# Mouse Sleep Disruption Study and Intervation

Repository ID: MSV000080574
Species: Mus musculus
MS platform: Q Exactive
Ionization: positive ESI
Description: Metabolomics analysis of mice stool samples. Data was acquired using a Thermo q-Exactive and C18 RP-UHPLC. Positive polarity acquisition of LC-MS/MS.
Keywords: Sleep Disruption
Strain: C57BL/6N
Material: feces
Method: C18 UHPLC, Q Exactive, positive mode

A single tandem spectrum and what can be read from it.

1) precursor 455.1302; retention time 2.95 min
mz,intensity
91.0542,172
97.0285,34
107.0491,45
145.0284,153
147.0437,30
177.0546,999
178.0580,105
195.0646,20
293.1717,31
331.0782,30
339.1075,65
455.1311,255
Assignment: Main product ions: 177.0546 C10H9O3+, 145.0284 C9H5O2+, 91.0542 C7H7+. Tentative composition C22H24NaO9+. Estimated probability 0.87.
